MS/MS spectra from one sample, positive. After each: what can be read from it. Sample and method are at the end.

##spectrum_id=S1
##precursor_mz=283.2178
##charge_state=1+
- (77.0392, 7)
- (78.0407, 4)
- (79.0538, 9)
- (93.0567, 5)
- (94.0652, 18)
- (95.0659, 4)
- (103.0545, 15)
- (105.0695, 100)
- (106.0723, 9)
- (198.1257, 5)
The ion is C19H27N2+. Confidence 0.99. Retention 61 s.
Peak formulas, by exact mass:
198.1257 C14H16N+ (C5H11N lost)
105.0695 C8H9+ (C11H18N2 lost)
103.0545 C8H7+ (C11H20N2 lost)
94.0652 C6H8N+ (C13H19N lost)
79.0538 C6H7+
77.0392 C6H5+

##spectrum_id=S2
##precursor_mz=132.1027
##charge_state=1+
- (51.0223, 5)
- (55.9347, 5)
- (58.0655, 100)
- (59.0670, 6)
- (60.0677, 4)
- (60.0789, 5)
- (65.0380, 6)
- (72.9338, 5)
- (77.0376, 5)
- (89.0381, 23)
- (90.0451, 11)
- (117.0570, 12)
The ion is C6H14NO2+. Confidence 1.00. Retention 69 s.
Peak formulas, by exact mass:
65.0380 C5H5+ (CH9NO2 lost)
58.0655 C3H8N+ (C3H6O2 lost)
51.0223 C4H3+ (C2H11NO2 lost)

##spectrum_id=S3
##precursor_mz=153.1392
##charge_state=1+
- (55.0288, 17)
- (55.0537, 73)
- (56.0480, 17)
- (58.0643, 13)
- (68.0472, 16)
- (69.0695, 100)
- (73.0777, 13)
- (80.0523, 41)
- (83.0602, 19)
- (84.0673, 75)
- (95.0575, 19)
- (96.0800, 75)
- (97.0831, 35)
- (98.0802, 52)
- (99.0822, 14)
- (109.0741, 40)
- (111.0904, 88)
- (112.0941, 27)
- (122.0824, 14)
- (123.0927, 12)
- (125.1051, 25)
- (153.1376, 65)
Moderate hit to 1,8-Diazabicyclo[5.4.0]undec-7-ene, C1CCC2=NCCCN2CC1; C9H16N2 as [M+H]+. The formula is firmer than the structure. (Azepanes). Retention 361 s.
Peak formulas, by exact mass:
153.1376 C9H17N2+ (precursor)
123.0927 C7H11N2+ (C2H6 lost)
111.0904 C6H11N2+ (C3H6 lost)
96.0800 C6H10N+ (C3H7N lost)
83.0602 C4H7N2+ (C5H10 lost)
69.0695 C5H9+ (C4H8N2 lost)
56.0480 C3H6N+ (C6H11N lost)
55.0537 C4H7+ (C5H10N2 lost)

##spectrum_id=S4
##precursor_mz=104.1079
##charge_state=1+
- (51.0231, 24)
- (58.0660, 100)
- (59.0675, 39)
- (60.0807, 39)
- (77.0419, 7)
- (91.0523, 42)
The ion is C5H14NO+. Class: Organonitrogen compounds. Confidence 1.00. Retention 339 s.
Peak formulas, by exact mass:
60.0807 C3H10N+ (C2H4O lost)
58.0660 C3H8N+ (C2H6O lost)

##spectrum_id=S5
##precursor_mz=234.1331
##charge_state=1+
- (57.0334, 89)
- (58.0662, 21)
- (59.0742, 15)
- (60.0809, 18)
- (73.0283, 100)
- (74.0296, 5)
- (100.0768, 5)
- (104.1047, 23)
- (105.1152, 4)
The ion is C10H20NO5+. Confidence 1.00. Retention 363 s.
Peak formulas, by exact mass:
100.0768 C5H10NO+ (C5H10O4 lost)
73.0283 C3H5O2+ (C7H15NO3 lost)
60.0809 C3H10N+ (C7H10O5 lost)
58.0662 C3H8N+ (C7H12O5 lost)
57.0334 C3H5O+ (C7H15NO4 lost)
Structure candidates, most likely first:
C[N+](C)(C)CCOC(=O)C(O)CCC(=O)O as [M]+ (in silico), p=0.09
Hydroxypropionylcarnitine, C[N+](C)(C)CC(CC(=O)[O-])OC(=O)CCO as [M+H]+, p=0.06
something else, p=0.85

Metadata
Organism listed for the study: Marine sponges, algae and tunicates
Study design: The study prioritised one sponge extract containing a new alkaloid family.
Material: marine sponge n-BuOH extract
Method: UPLC-QTOF MS/MS, Agilent 6545
Extract: n-BuOH partition of EtOH extract
Data set: Marine Specimens Lab
